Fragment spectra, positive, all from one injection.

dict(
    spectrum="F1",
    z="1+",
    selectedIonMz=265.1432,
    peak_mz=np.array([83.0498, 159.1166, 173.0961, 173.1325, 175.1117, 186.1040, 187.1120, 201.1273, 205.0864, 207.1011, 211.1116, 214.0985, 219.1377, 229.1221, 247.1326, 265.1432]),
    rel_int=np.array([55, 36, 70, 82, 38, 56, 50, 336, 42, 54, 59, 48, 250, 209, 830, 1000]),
    ann=["C5H7O+", "C12H15+", "C12H13O+ loss of C3H8O3", "C13H17+ loss of C2H4O4", "C12H15O+ loss of C3H6O3", "", "C13H15O+ loss of C2H6O3", "C14H17O+ loss of CH2O2 + H2O", "C12H13O3+ loss of C3H8O", "C12H15O3+ loss of C3H6O", "C15H15O+ loss of 3 H2O", "", "C14H19O2+ loss of CH2O2", "C15H17O2+ loss of 2 H2O", "C15H19O3+ loss of H2O", "C15H21O4+ (precursor)"]
)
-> Likely formula C15H20O4 ([M+H]+, ion C15H21O4+). RT 3.1 min.
Candidates for C15H20O4 [M+H]+, with the chance of each: Phomophyllin M, Cc1c(O)c2c(c(C)c1CCO)C(=O)C(C)(C)C2O 6%; 14-Hydroxy-Parthenolide, C=C1C(=O)OC2C1CCC(CO)=CCCC1(C)OC21 4%; other 90%

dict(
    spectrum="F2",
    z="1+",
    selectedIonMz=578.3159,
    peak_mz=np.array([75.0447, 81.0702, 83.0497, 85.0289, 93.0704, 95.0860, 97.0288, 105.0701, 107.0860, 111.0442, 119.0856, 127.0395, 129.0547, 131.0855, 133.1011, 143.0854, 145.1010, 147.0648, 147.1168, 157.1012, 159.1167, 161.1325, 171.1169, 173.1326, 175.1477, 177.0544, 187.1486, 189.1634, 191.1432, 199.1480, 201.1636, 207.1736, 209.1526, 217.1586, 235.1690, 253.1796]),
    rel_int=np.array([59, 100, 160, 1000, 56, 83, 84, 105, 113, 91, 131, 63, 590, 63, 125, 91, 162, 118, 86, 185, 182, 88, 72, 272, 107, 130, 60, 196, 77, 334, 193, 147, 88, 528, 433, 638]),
    ann=["C3H7O2+", "C6H9+", "C5H7O+", "C4H5O2+", "C7H9+", "C7H11+", "C5H5O2+", "C8H9+", "C8H11+", "C6H7O2+", "C9H11+", "C6H7O3+", "C6H9O3+", "C10H11+", "C10H13+", "C11H11+", "C11H13+", "C6H11O4+", "C11H15+", "C12H13+", "C12H15+", "C12H17+", "C13H15+", "C13H17+", "C13H19+", "C10H9O3+", "C14H19+", "C14H21+", "C13H19O+", "C15H19+", "C15H21+", "C14H23O+", "", "C15H21O+", "C15H23O2+", "C15H25O3+"]
)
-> Likely formula C27H44O12 ([M+NH4]+, ion C27H48NO12+). RT 3.2 min.

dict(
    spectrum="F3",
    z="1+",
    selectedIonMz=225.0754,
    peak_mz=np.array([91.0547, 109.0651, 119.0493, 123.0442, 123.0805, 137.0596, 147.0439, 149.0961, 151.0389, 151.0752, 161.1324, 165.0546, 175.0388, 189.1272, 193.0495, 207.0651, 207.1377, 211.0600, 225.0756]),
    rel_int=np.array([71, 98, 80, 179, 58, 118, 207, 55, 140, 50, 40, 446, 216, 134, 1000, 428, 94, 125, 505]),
    ann=["C7H7+", "C7H9O+", "C8H7O+", "C7H7O2+", "C8H11O+", "C8H9O2+ loss of C3H4O3", "C9H7O2+ loss of C2H6O3", "", "C8H7O3+ loss of C3H6O2", "C9H11O2+ loss of C2H2O3", "", "C9H9O3+ loss of C2H4O2", "C10H7O3+ loss of CH6O2", "", "C10H9O4+ loss of CH4O", "C11H11O4+ loss of H2O", "", "C10H11O5+ loss of CH2", "C11H13O5+ (precursor)"]
)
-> Composition C11H13O5+; not identified further. RT 3.2 min.

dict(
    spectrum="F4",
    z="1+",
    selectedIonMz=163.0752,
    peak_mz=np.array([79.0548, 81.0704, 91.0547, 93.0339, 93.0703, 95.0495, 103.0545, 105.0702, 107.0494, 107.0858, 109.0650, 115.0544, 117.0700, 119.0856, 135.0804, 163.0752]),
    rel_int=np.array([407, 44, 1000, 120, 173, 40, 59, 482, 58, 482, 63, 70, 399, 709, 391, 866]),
    ann=["C6H7+ loss of C4H4O2", "C6H9+ loss of C4H2O2", "C7H7+ loss of C3H4O2", "C6H5O+ loss of C4H6O", "C7H9+ loss of C3H2O2", "C6H7O+ loss of C4H4O", "C8H7+ loss of C2H4O2", "C8H9+ loss of C2H2O2", "C7H7O+ loss of C3H4O", "C8H11+ loss of C2O2", "C7H9O+ loss of C3H2O", "C9H7+ loss of CH4O2", "C9H9+ loss of CH2O2", "C9H11+ loss of CO2", "C9H11O+ loss of CO", "C10H11O2+ (precursor)"]
)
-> Composition C10H11O2+; not identified further. RT 3.2 min.

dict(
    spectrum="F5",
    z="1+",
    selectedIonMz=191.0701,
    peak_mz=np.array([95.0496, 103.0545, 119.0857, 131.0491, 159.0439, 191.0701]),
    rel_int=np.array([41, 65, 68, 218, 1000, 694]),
    ann=["C6H7O+ loss of C5H4O2", "C8H7+ loss of C3H4O3", "C9H11+ loss of C2O3", "C9H7O+ loss of C2H4O2", "C10H7O2+ loss of CH4O", "C11H11O3+ (precursor)"]
)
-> Level 3: related to the [M+H-H2O]+ ion of Sinapyl alcohol, COc1cc(C=CCO)cc(OC)c1O, with -H2 (-2.0157 Da). That gives C11H11O3+. Treat the relationship as a lead only. RT 3.2 min.

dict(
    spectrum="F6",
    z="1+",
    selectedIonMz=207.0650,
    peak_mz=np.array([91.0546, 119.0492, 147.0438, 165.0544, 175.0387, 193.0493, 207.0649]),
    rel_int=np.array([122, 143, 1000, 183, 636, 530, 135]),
    ann=["C7H7+", "C8H7O+ loss of C3H4O3", "C9H7O2+ loss of C2H4O2", "C9H9O3+ loss of C2H2O", "C10H7O3+ loss of CH4O", "C10H9O4+ loss of CH2", "C11H11O4+ (precursor)"]
)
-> Composition C11H11O4+; not identified further. RT 3.2 min.

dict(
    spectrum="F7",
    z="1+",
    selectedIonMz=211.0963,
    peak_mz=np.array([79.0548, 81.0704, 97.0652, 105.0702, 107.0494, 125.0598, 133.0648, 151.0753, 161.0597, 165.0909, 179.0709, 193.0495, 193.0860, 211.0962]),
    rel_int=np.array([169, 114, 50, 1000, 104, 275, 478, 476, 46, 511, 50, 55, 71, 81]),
    ann=["C6H7+", "", "", "C8H9+", "C7H7O+", "C7H9O2+ loss of C4H6O2", "C9H9O+ loss of C2H6O3", "C9H11O2+ loss of C2H4O2", "C10H9O2+ loss of CH6O2", "C10H13O2+ loss of CH2O2", "", "", "C11H13O3+ loss of H2O", "C11H15O4+ (precursor)"]
)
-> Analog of 1-acetyl-2,4-dimethoxybenzene (COc1ccc(C(C)=O)c(OC)c1); mass difference +30.0106, +CH2O. So [M+H]+ of C11H14O4. The formula is firmer than the structure. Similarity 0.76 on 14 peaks. RT 3.2 min.

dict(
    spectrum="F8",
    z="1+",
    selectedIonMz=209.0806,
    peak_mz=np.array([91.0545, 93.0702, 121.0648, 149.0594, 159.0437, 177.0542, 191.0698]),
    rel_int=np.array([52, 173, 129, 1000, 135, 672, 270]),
    ann=["C7H7+", "C7H9+", "C8H9O+ loss of C3H4O3", "C9H9O2+ loss of C2H4O2", "C10H7O2+ loss of CH6O2", "C10H9O3+ loss of CH4O", "C11H11O3+ loss of H2O"]
)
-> Composition C11H13O4+; not identified further. RT 3.3 min.

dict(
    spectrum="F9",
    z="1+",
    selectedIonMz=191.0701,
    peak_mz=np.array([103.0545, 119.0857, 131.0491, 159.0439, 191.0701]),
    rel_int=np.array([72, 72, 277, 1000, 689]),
    ann=["C8H7+ loss of C3H4O3", "C9H11+ loss of C2O3", "C9H7O+ loss of C2H4O2", "C10H7O2+ loss of CH4O", "C11H11O3+ (precursor)"]
)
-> Composition C11H11O3+; not identified further. RT 3.3 min.

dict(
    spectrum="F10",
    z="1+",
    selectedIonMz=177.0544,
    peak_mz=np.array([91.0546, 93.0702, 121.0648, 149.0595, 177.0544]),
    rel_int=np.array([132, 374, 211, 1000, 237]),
    ann=["C7H7+ loss of C3H2O3", "C7H9+ loss of C3O3", "C8H9O+ loss of C2O2", "C9H9O2+ loss of CO", "C10H9O3+ (precursor)"]
)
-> Composition C10H9O3+; not identified further. Class: Benzofurans. RT 3.3 min.

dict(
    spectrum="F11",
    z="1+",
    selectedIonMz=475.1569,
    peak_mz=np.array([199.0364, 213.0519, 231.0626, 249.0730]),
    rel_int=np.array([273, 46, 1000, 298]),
    ann=["C10H8NaO3+", "C11H10NaO3+", "C11H12NaO4+", "C11H14NaO5+"]
)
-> Composition C22H28NaO10+; not identified further. Class: Prenol lipids. RT 3.3 min.
Candidates for C11H14O5 [2M+Na]+, with the chance of each: Genipin, COC(=O)C1=COC(O)C2C(CO)=CCC12 30%; other 70%

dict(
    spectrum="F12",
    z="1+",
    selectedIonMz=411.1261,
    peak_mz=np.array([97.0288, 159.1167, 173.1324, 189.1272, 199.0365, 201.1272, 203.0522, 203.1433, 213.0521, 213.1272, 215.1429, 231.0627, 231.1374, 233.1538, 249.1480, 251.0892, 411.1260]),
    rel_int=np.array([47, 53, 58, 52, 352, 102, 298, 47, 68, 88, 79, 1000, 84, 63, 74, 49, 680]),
    ann=["C5H5O2+", "C12H15+", "C13H17+", "C13H17O+", "C10H8NaO3+", "C14H17O+", "C6H12NaO6+", "C14H19O+", "C11H10NaO3+", "C15H17O+", "C15H19O+", "C11H12NaO4+", "C15H19O2+", "", "C15H21O3+", "C11H16NaO5+", "C17H24NaO10+ (precursor)"]
)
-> Likely formula C17H24O10 ([M+Na]+, ion C17H24NaO10+). RT 3.3 min.
Candidates for C17H24O10 [M+Na]+, with the chance of each: COC(=O)C1=COC(OC2OC(CO)C(O)C(O)C2O)C2C1=CCC2(C)O 10%; other 90%

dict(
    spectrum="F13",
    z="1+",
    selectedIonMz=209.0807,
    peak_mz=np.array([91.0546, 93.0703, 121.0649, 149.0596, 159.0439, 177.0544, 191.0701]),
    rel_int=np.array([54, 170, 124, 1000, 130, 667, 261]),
    ann=["C7H7+", "C7H9+", "C8H9O+ loss of C3H4O3", "C9H9O2+ loss of C2H4O2", "C10H7O2+ loss of CH6O2", "C10H9O3+ loss of CH4O", "C11H11O3+ loss of H2O"]
)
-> Composition C11H13O4+; not identified further. RT 3.3 min.

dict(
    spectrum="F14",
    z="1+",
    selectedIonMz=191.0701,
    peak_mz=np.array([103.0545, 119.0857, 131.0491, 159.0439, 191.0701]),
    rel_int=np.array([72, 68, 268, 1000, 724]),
    ann=["C8H7+ loss of C3H4O3", "C9H11+ loss of C2O3", "C9H7O+ loss of C2H4O2", "C10H7O2+ loss of CH4O", "C11H11O3+ (precursor)"]
)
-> Composition C11H11O3+; not identified further. RT 3.4 min.

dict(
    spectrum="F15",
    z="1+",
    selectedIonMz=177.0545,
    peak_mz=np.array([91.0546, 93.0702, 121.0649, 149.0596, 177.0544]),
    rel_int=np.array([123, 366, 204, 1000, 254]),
    ann=["C7H7+ loss of C3H2O3", "C7H9+ loss of C3O3", "C8H9O+ loss of C2O2", "C9H9O2+ loss of CO", "C10H9O3+ (precursor)"]
)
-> Composition C10H9O3+; not identified further. Class: Benzofurans. RT 3.4 min.

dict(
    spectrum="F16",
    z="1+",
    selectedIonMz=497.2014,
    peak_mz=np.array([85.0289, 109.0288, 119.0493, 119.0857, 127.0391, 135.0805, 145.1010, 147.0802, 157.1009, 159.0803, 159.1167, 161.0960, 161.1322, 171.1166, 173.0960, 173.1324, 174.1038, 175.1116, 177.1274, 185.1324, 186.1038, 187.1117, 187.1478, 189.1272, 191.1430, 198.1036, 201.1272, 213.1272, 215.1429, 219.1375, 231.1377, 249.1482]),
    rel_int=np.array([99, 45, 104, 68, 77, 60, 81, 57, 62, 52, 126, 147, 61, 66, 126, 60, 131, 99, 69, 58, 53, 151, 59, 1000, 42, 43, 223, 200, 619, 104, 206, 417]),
    ann=["C4H5O2+", "C6H5O2+", "C8H7O+", "C9H11+", "C6H7O3+", "C9H11O+", "C11H13+", "C10H11O+", "C12H13+", "C11H11O+", "C12H15+", "C11H13O+", "C12H17+", "C13H15+", "C12H13O+", "C13H17+", "C12H14O+•", "C12H15O+", "C12H17O+", "C14H17+", "", "C13H15O+", "C14H19+", "C13H17O+", "C13H19O+", "", "C14H17O+", "C15H17O+", "C15H19O+", "C14H19O2+", "C15H19O2+", "C15H21O3+"]
)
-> Composition C24H33O11+; not identified further. RT 3.4 min.

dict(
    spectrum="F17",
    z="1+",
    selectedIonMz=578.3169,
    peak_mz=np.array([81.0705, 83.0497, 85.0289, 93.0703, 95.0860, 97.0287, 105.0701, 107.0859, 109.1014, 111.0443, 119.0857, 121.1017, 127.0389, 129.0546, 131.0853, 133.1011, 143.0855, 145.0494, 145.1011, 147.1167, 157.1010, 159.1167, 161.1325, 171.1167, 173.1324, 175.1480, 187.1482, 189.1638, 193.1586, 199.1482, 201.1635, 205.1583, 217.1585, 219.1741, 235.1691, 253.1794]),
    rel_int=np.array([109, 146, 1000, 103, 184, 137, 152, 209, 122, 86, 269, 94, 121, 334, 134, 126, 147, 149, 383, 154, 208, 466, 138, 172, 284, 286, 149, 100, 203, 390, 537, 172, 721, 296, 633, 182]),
    ann=["C6H9+", "C5H7O+", "C4H5O2+", "C7H9+", "C7H11+", "C5H5O2+", "C8H9+", "C8H11+", "C8H13+", "C6H7O2+", "C9H11+", "C9H13+", "C6H7O3+", "C6H9O3+", "C10H11+", "C10H13+", "C11H11+", "C6H9O4+", "C11H13+", "C11H15+", "C12H13+", "C12H15+", "C12H17+", "C13H15+", "C13H17+", "C13H19+", "C14H19+", "C14H21+", "C13H21O+", "C15H19+", "C15H21+", "C14H21O+", "C15H21O+", "C15H23O+", "C15H23O2+", "C15H25O3+"]
)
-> Likely formula C27H44O12 ([M+NH4]+, ion C27H48NO12+). RT 3.4 min.

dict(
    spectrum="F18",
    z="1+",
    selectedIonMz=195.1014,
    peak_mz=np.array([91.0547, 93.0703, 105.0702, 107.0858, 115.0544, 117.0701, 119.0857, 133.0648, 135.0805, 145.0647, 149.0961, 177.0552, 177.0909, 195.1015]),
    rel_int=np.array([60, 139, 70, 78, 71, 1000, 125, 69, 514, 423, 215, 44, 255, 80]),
    ann=["C7H7+", "C7H9+", "C8H9+ loss of C3H6O3", "C8H11+ loss of C3H4O3", "C9H7+ loss of C2H8O3", "C9H9+ loss of C2H6O3", "C9H11+ loss of C2H4O3", "C9H9O+ loss of C2H6O2", "C9H11O+ loss of C2H4O2", "C10H9O+ loss of CH6O2", "C10H13O+ loss of CH2O2", "", "C11H13O2+ loss of H2O", "C11H15O3+ (precursor)"]
)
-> Composition C11H15O3+; not identified further. RT 3.4 min.

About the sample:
Source: Stachytarpheta cayennensis
Acquired on: Q Exactive
Preparation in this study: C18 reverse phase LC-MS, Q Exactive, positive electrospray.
Sample metadata: method: C18 reverse phase, positive mode, Q Exactive; material: plant; latitude and longitude as deposited: 21.62 N, 158.01 W; extract: methanol-water (4:1)
Dataset: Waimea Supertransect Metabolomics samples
